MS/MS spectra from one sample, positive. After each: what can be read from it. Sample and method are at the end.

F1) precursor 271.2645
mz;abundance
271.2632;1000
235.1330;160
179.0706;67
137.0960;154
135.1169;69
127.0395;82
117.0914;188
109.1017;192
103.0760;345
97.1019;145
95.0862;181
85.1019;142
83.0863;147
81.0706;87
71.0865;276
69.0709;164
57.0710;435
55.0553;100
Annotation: Likely formula C17H34O2 ([M+H]+, ion C17H35O2+). Likely class: Fatty Acyls. Confidence 0.97. RT 27.5 min.
Ranked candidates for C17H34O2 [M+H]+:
  Methyl hexadecanoate, CCCCCCCCCCCCCCCC(=O)OC (37%)
  other (63%)
Annotated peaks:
  55.0553 C4H7+
  57.0710 C4H9+
  69.0709 C5H9+
  71.0865 C5H11+
  81.0706 C6H9+
  83.0863 C6H11+
  85.1019 C6H13+
  95.0862 C7H11+
  97.1019 C7H13+
  103.0760 C5H11O2+
  109.1017 C8H13+
  117.0914 C6H13O2+
  135.1169 C10H15+
  271.2632 C17H35O2+ (precursor)

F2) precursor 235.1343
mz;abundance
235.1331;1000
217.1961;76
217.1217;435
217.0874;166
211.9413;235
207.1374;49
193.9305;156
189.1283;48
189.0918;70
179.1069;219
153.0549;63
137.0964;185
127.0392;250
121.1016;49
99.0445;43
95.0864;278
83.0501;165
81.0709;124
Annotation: The ion is C14H19O3+. Confidence 1.00. RT 27.5 min.
Annotated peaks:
  81.0709 C6H9+
  83.0501 C5H7O+
  95.0864 C7H11+
  99.0445 C5H7O2+
  121.1016 C9H13+
  127.0392 C6H7O3+
  137.0964 C9H13O+ (C5H6O2 lost)
  153.0549 C8H9O3+ (C6H10 lost)
  179.1069 C11H15O2+ (C3H4O lost)
  189.0918 C12H13O2+ (C2H6O lost)
  189.1283 C13H17O+ (CH2O2 lost)
  207.1374 C13H19O2+ (CO lost)
  217.1217 C14H17O2+ (H2O lost)
  235.1331 C14H19O3+ (precursor)

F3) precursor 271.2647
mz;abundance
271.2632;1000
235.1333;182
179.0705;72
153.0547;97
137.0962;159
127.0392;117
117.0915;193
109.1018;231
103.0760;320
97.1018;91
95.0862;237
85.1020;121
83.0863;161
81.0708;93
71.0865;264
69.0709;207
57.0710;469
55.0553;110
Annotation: Likely formula C17H34O2 ([M+H]+, ion C17H35O2+). Likely class: Fatty Acyls. Confidence 0.96. RT 27.5 min.
Ranked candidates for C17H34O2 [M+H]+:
  Methyl hexadecanoate, CCCCCCCCCCCCCCCC(=O)OC (37%)
  other (63%)
Annotated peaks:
  55.0553 C4H7+
  57.0710 C4H9+
  69.0709 C5H9+
  71.0865 C5H11+
  81.0708 C6H9+
  83.0863 C6H11+
  85.1020 C6H13+
  95.0862 C7H11+
  97.1018 C7H13+
  103.0760 C5H11O2+
  109.1018 C8H13+
  117.0915 C6H13O2+
  271.2632 C17H35O2+ (precursor)

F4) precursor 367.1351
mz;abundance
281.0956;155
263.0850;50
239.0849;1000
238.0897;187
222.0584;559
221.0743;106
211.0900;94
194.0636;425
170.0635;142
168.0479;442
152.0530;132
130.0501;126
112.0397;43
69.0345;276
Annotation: Likely formula C17H22N2O5S ([M+H]+, ion C17H23N2O5S+). Likely class: Carboxylic acids and derivatives. Confidence 0.93. RT 27.6 min.
Annotated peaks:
  69.0345 C4H5O+
  112.0397 C5H6NO2+
  130.0501 C5H8NO3+
  152.0530 C8H10NS+
  168.0479 C8H10NOS+
  170.0635 C8H12NOS+
  194.0636 C10H12NOS+
  211.0900 C10H15N2OS+
  221.0743 C11H13N2OS+
  222.0584 C11H12NO2S+
  238.0897 C12H16NO2S+
  239.0849 C11H15N2O2S+
  263.0850 C13H15N2O2S+
  281.0956 C13H17N2O3S+ (C4H6O2 lost)

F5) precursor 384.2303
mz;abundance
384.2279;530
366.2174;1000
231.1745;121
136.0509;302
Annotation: Likely formula C22H29N3O3 ([M+H]+, ion C22H30N3O3+). Confidence 0.89. RT 27.4 min.
Annotated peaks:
  136.0509 C6H6N3O+
  231.1745 C16H23O+
  366.2174 C22H28N3O2+ (H2O lost)
  384.2279 C22H30N3O3+ (precursor)

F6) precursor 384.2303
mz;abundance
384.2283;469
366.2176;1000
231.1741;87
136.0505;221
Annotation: Likely formula C22H29N3O3 ([M+H]+, ion C22H30N3O3+). Confidence 0.88. RT 27.4 min.
Annotated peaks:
  136.0505 C6H6N3O+
  231.1741 C16H23O+
  366.2176 C22H28N3O2+ (H2O lost)
  384.2283 C22H30N3O3+ (precursor)

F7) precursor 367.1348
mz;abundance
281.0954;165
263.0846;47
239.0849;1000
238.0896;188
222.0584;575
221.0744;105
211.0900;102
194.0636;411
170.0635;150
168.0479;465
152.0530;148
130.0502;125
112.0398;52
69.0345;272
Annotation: Likely formula C17H22N2O5S ([M+H]+, ion C17H23N2O5S+). Likely class: Carboxylic acids and derivatives. Confidence 0.93. RT 27.5 min.
Annotated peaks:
  69.0345 C4H5O+
  112.0398 C5H6NO2+
  130.0502 C5H8NO3+
  152.0530 C8H10NS+
  168.0479 C8H10NOS+
  170.0635 C8H12NOS+
  194.0636 C10H12NOS+
  211.0900 C10H15N2OS+
  221.0744 C11H13N2OS+
  222.0584 C11H12NO2S+
  238.0896 C12H16NO2S+
  239.0849 C11H15N2O2S+
  263.0846 C13H15N2O2S+
  281.0954 C13H17N2O3S+ (C4H6O2 lost)

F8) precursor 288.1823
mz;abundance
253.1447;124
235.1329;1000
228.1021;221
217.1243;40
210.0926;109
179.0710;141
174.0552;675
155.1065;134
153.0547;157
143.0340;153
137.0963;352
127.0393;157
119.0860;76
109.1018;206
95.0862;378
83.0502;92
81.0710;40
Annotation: Likely formula C14H22O5 ([M+NH4]+, ion C14H26NO5+). Confidence 0.93. RT 27.5 min.
Annotated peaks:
  81.0710 C6H9+
  83.0502 C5H7O+
  95.0862 C7H11+
  109.1018 C8H13+
  119.0860 C9H11+
  127.0393 C6H7O3+
  137.0963 C9H13O+
  143.0340 C6H7O4+
  153.0547 C8H9O3+
  155.1065 C9H15O2+
  235.1329 C14H19O3+ (2 H2O + NH3 lost)
  253.1447 C14H21O4+ (H2O + NH3 lost)

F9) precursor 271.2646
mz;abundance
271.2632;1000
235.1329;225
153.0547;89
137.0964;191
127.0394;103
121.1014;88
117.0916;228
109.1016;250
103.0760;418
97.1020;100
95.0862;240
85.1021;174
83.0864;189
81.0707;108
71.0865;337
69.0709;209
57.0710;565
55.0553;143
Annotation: Likely formula C17H34O2 ([M+H]+, ion C17H35O2+). Likely class: Fatty Acyls. Confidence 0.96. RT 27.6 min.
Ranked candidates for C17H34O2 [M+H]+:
  Methyl hexadecanoate, CCCCCCCCCCCCCCCC(=O)OC (37%)
  other (63%)
Annotated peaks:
  55.0553 C4H7+
  57.0710 C4H9+
  69.0709 C5H9+
  71.0865 C5H11+
  81.0707 C6H9+
  83.0864 C6H11+
  85.1021 C6H13+
  95.0862 C7H11+
  97.1020 C7H13+
  103.0760 C5H11O2+
  109.1016 C8H13+
  117.0916 C6H13O2+
  121.1014 C9H13+
  271.2632 C17H35O2+ (precursor)

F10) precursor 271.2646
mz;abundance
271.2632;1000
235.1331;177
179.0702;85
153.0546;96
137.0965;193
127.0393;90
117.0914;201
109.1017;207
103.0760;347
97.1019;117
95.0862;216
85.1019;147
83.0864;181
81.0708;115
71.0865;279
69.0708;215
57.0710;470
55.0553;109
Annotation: Likely formula C17H34O2 ([M+H]+, ion C17H35O2+). Likely class: Fatty Acyls. Confidence 0.96. RT 27.5 min.
Ranked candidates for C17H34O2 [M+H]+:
  Methyl hexadecanoate, CCCCCCCCCCCCCCCC(=O)OC (37%)
  other (63%)
Annotated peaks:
  55.0553 C4H7+
  57.0710 C4H9+
  69.0708 C5H9+
  71.0865 C5H11+
  81.0708 C6H9+
  83.0864 C6H11+
  85.1019 C6H13+
  95.0862 C7H11+
  97.1019 C7H13+
  103.0760 C5H11O2+
  109.1017 C8H13+
  117.0914 C6H13O2+
  271.2632 C17H35O2+ (precursor)

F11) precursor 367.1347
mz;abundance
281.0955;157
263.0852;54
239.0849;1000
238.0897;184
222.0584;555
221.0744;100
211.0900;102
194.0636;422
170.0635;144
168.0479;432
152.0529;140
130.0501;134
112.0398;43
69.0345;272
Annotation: Likely formula C17H22N2O5S ([M+H]+, ion C17H23N2O5S+). Likely class: Carboxylic acids and derivatives. Confidence 0.93. RT 27.4 min.
Annotated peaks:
  69.0345 C4H5O+
  112.0398 C5H6NO2+
  130.0501 C5H8NO3+
  152.0529 C8H10NS+
  168.0479 C8H10NOS+
  170.0635 C8H12NOS+
  194.0636 C10H12NOS+
  211.0900 C10H15N2OS+
  221.0744 C11H13N2OS+
  222.0584 C11H12NO2S+
  238.0897 C12H16NO2S+
  239.0849 C11H15N2O2S+
  263.0852 C13H15N2O2S+
  281.0955 C13H17N2O3S+ (C4H6O2 lost)

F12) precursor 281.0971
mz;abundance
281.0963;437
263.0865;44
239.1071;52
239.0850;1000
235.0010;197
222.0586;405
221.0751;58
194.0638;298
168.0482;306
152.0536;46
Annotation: The ion is C13H17N2O3S+. Confidence 1.00. RT 27.5 min.
Annotated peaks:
  152.0536 C8H10NS+
  168.0482 C8H10NOS+
  194.0638 C10H12NOS+ (C3H5NO2 lost)
  221.0751 C11H13N2OS+ (C2H4O2 lost)
  222.0586 C11H12NO2S+ (C2H5NO lost)
  239.0850 C11H15N2O2S+ (C2H2O lost)
  263.0865 C13H15N2O2S+ (H2O lost)
  281.0963 C13H17N2O3S+ (precursor)

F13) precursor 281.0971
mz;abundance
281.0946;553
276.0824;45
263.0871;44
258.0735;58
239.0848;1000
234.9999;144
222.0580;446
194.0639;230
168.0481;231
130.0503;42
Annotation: The ion is C13H17N2O3S+. Confidence 1.00. RT 27.5 min.
Annotated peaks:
  130.0503 C5H8NO3+
  168.0481 C8H10NOS+
  194.0639 C10H12NOS+ (C3H5NO2 lost)
  222.0580 C11H12NO2S+ (C2H5NO lost)
  239.0848 C11H15N2O2S+ (C2H2O lost)
  263.0871 C13H15N2O2S+ (H2O lost)
  281.0946 C13H17N2O3S+ (precursor)

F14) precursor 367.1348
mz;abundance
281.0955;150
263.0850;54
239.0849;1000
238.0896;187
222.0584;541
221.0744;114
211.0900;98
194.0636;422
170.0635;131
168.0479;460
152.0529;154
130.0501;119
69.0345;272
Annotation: Likely formula C17H22N2O5S ([M+H]+, ion C17H23N2O5S+). Likely class: Carboxylic acids and derivatives. Confidence 0.93. RT 27.5 min.
Annotated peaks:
  69.0345 C4H5O+
  130.0501 C5H8NO3+
  152.0529 C8H10NS+
  168.0479 C8H10NOS+
  170.0635 C8H12NOS+
  194.0636 C10H12NOS+
  211.0900 C10H15N2OS+
  221.0744 C11H13N2OS+
  222.0584 C11H12NO2S+
  238.0896 C12H16NO2S+
  239.0849 C11H15N2O2S+
  263.0850 C13H15N2O2S+
  281.0955 C13H17N2O3S+ (C4H6O2 lost)

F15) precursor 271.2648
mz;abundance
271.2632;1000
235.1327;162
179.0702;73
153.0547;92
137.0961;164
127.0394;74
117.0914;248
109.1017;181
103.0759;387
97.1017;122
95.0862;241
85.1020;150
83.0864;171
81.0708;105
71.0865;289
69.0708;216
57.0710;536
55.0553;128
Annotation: Likely formula C17H34O2 ([M+H]+, ion C17H35O2+). Likely class: Fatty Acyls. Confidence 0.97. RT 27.4 min.
Ranked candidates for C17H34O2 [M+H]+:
  Methyl hexadecanoate, CCCCCCCCCCCCCCCC(=O)OC (37%)
  other (63%)
Annotated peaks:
  55.0553 C4H7+
  57.0710 C4H9+
  69.0708 C5H9+
  71.0865 C5H11+
  81.0708 C6H9+
  83.0864 C6H11+
  85.1020 C6H13+
  95.0862 C7H11+
  97.1017 C7H13+
  103.0759 C5H11O2+
  109.1017 C8H13+
  117.0914 C6H13O2+
  271.2632 C17H35O2+ (precursor)

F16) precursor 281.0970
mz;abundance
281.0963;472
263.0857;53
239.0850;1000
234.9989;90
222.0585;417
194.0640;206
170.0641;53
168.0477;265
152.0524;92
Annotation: The ion is C13H17N2O3S+. Confidence 1.00. RT 27.6 min.
Annotated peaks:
  152.0524 C8H10NS+
  168.0477 C8H10NOS+
  170.0641 C8H12NOS+
  194.0640 C10H12NOS+ (C3H5NO2 lost)
  222.0585 C11H12NO2S+ (C2H5NO lost)
  239.0850 C11H15N2O2S+ (C2H2O lost)
  263.0857 C13H15N2O2S+ (H2O lost)
  281.0963 C13H17N2O3S+ (precursor)

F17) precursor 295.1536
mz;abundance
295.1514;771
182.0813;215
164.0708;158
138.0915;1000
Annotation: Unknown. RT 27.5 min.

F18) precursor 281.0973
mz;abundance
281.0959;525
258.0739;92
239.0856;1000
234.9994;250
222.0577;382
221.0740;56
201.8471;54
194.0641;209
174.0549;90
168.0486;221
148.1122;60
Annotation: Likely formula C13H16N2O3S ([M+H]+, ion C13H17N2O3S+). Confidence 0.94. RT 27.4 min.
Annotated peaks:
  148.1122 C10H14N+
  168.0486 C8H10NOS+
  174.0549 C10H8NO2+
  194.0641 C10H12NOS+ (C3H5NO2 lost)
  221.0740 C11H13N2OS+ (C2H4O2 lost)
  222.0577 C11H12NO2S+ (C2H5NO lost)
  239.0856 C11H15N2O2S+ (C2H2O lost)
  281.0959 C13H17N2O3S+ (precursor)

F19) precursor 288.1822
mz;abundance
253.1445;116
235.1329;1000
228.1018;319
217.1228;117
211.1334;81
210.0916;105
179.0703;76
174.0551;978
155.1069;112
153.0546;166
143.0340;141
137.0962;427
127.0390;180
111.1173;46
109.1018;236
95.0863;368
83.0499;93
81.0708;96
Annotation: Likely formula C14H22O5 ([M+NH4]+, ion C14H26NO5+). Confidence 0.93. RT 27.5 min.
Annotated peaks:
  81.0708 C6H9+
  83.0499 C5H7O+
  95.0863 C7H11+
  109.1018 C8H13+
  111.1173 C8H15+
  127.0390 C6H7O3+
  137.0962 C9H13O+
  143.0340 C6H7O4+
  153.0546 C8H9O3+
  155.1069 C9H15O2+
  211.1334 C12H19O3+ (C2H7NO2 lost)
  217.1228 C14H17O2+ (H9NO3 lost)
  235.1329 C14H19O3+ (2 H2O + NH3 lost)
  253.1445 C14H21O4+ (H2O + NH3 lost)

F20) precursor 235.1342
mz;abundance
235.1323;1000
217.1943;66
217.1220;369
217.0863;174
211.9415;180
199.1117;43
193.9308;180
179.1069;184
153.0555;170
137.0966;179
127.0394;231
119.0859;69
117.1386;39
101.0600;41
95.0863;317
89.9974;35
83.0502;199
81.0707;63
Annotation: The ion is C14H19O3+. Confidence 1.00. RT 27.6 min.
Annotated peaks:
  81.0707 C6H9+
  83.0502 C5H7O+
  95.0863 C7H11+
  101.0600 C5H9O2+
  119.0859 C9H11+
  127.0394 C6H7O3+
  137.0966 C9H13O+ (C5H6O2 lost)
  153.0555 C8H9O3+ (C6H10 lost)
  179.1069 C11H15O2+ (C3H4O lost)
  199.1117 C14H15O+ (2 H2O lost)
  217.1220 C14H17O2+ (H2O lost)
  235.1323 C14H19O3+ (precursor)

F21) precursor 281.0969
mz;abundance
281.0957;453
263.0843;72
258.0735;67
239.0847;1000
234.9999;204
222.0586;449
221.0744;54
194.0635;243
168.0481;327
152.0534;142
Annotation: The ion is C13H17N2O3S+. Confidence 1.00. RT 27.5 min.
Annotated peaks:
  152.0534 C8H10NS+
  168.0481 C8H10NOS+
  194.0635 C10H12NOS+ (C3H5NO2 lost)
  221.0744 C11H13N2OS+ (C2H4O2 lost)
  222.0586 C11H12NO2S+ (C2H5NO lost)
  239.0847 C11H15N2O2S+ (C2H2O lost)
  263.0843 C13H15N2O2S+ (H2O lost)
  281.0957 C13H17N2O3S+ (precursor)

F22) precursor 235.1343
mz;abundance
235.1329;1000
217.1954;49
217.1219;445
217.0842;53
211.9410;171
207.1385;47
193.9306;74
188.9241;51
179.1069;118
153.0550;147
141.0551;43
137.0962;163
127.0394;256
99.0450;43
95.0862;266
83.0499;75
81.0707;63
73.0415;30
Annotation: The ion is C14H19O3+. Confidence 1.00. RT 27.5 min.
Annotated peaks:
  81.0707 C6H9+
  83.0499 C5H7O+
  95.0862 C7H11+
  99.0450 C5H7O2+
  127.0394 C6H7O3+
  137.0962 C9H13O+ (C5H6O2 lost)
  141.0551 C7H9O3+ (C7H10 lost)
  153.0550 C8H9O3+ (C6H10 lost)
  179.1069 C11H15O2+ (C3H4O lost)
  207.1385 C13H19O2+ (CO lost)
  217.1219 C14H17O2+ (H2O lost)
  235.1329 C14H19O3+ (precursor)

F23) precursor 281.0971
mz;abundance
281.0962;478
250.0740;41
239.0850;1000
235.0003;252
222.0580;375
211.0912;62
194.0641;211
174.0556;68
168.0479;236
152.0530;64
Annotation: Likely formula C13H16N2O3S ([M+H]+, ion C13H17N2O3S+). Confidence 0.95. RT 27.5 min.
Annotated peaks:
  152.0530 C8H10NS+
  168.0479 C8H10NOS+
  174.0556 C10H8NO2+
  194.0641 C10H12NOS+ (C3H5NO2 lost)
  211.0912 C10H15N2OS+ (C3H2O2 lost)
  222.0580 C11H12NO2S+ (C2H5NO lost)
  239.0850 C11H15N2O2S+ (C2H2O lost)
  281.0962 C13H17N2O3S+ (precursor)

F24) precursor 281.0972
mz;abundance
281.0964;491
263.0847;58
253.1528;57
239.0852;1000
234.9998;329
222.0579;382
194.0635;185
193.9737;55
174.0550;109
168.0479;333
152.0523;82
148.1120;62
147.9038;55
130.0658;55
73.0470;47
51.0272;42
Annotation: The ion is C13H17N2O3S+. Confidence 1.00. RT 27.5 min.
Annotated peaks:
  130.0658 C9H8N+
  148.1120 C10H14N+
  152.0523 C8H10NS+
  168.0479 C8H10NOS+
  174.0550 C10H8NO2+
  194.0635 C10H12NOS+ (C3H5NO2 lost)
  222.0579 C11H12NO2S+ (C2H5NO lost)
  239.0852 C11H15N2O2S+ (C2H2O lost)
  263.0847 C13H15N2O2S+ (H2O lost)
  281.0964 C13H17N2O3S+ (precursor)

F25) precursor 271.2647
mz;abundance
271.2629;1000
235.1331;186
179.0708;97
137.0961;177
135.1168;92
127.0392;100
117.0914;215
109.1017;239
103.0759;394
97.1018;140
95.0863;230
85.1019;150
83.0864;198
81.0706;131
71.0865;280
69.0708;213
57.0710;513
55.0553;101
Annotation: Likely formula C17H34O2 ([M+H]+, ion C17H35O2+). Likely class: Fatty Acyls. Confidence 0.96. RT 27.5 min.
Ranked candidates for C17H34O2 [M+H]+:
  Methyl hexadecanoate, CCCCCCCCCCCCCCCC(=O)OC (37%)
  other (63%)
Annotated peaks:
  55.0553 C4H7+
  57.0710 C4H9+
  69.0708 C5H9+
  71.0865 C5H11+
  81.0706 C6H9+
  83.0864 C6H11+
  85.1019 C6H13+
  95.0863 C7H11+
  97.1018 C7H13+
  103.0759 C5H11O2+
  109.1017 C8H13+
  117.0914 C6H13O2+
  135.1168 C10H15+
  271.2629 C17H35O2+ (precursor)

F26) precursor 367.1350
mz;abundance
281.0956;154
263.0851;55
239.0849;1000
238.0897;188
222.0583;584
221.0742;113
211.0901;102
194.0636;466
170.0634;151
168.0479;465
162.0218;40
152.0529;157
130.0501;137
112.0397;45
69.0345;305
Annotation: Likely formula C17H22N2O5S ([M+H]+, ion C17H23N2O5S+). Likely class: Carboxylic acids and derivatives. Confidence 0.93. RT 27.5 min.
Annotated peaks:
  69.0345 C4H5O+
  112.0397 C5H6NO2+
  130.0501 C5H8NO3+
  152.0529 C8H10NS+
  162.0218 C5H8NO3S+
  168.0479 C8H10NOS+
  170.0634 C8H12NOS+
  194.0636 C10H12NOS+
  211.0901 C10H15N2OS+
  221.0742 C11H13N2OS+
  222.0583 C11H12NO2S+
  238.0897 C12H16NO2S+
  239.0849 C11H15N2O2S+
  263.0851 C13H15N2O2S+
  281.0956 C13H17N2O3S+ (C4H6O2 lost)

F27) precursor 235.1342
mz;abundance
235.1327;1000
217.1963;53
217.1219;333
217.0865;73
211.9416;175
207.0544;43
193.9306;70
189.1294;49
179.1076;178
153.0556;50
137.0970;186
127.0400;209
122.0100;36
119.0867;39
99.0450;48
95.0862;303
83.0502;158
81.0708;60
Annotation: The ion is C14H19O3+. Confidence 1.00. RT 27.5 min.
Annotated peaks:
  81.0708 C6H9+
  83.0502 C5H7O+
  95.0862 C7H11+
  99.0450 C5H7O2+
  119.0867 C9H11+
  127.0400 C6H7O3+
  137.0970 C9H13O+ (C5H6O2 lost)
  153.0556 C8H9O3+ (C6H10 lost)
  179.1076 C11H15O2+ (C3H4O lost)
  217.1219 C14H17O2+ (H2O lost)
  235.1327 C14H19O3+ (precursor)

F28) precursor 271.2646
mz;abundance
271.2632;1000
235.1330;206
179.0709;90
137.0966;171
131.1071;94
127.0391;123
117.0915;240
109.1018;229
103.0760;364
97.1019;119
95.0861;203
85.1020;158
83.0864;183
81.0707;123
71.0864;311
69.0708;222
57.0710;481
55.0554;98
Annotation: Likely formula C17H34O2 ([M+H]+, ion C17H35O2+). Likely class: Fatty Acyls. Confidence 0.96. RT 27.5 min.
Ranked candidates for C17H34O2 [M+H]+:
  Methyl hexadecanoate, CCCCCCCCCCCCCCCC(=O)OC (37%)
  other (63%)
Annotated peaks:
  55.0554 C4H7+
  57.0710 C4H9+
  69.0708 C5H9+
  71.0864 C5H11+
  81.0707 C6H9+
  83.0864 C6H11+
  85.1020 C6H13+
  95.0861 C7H11+
  97.1019 C7H13+
  103.0760 C5H11O2+
  109.1018 C8H13+
  117.0915 C6H13O2+
  131.1071 C7H15O2+
  271.2632 C17H35O2+ (precursor)

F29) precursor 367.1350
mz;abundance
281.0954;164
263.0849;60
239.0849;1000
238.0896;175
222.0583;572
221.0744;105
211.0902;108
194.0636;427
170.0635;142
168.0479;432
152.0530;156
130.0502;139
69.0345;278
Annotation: Likely formula C17H22N2O5S ([M+H]+, ion C17H23N2O5S+). Likely class: Carboxylic acids and derivatives. Confidence 0.93. RT 27.5 min.
Annotated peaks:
  69.0345 C4H5O+
  130.0502 C5H8NO3+
  152.0530 C8H10NS+
  168.0479 C8H10NOS+
  170.0635 C8H12NOS+
  194.0636 C10H12NOS+
  211.0902 C10H15N2OS+
  221.0744 C11H13N2OS+
  222.0583 C11H12NO2S+
  238.0896 C12H16NO2S+
  239.0849 C11H15N2O2S+
  263.0849 C13H15N2O2S+
  281.0954 C13H17N2O3S+ (C4H6O2 lost)

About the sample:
Species: Streptomyces coelicolor
MS platform: Diones UltiMate 3000
Preparation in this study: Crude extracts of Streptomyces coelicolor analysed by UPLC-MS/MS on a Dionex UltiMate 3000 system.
Title: Streptomyces data August 2019
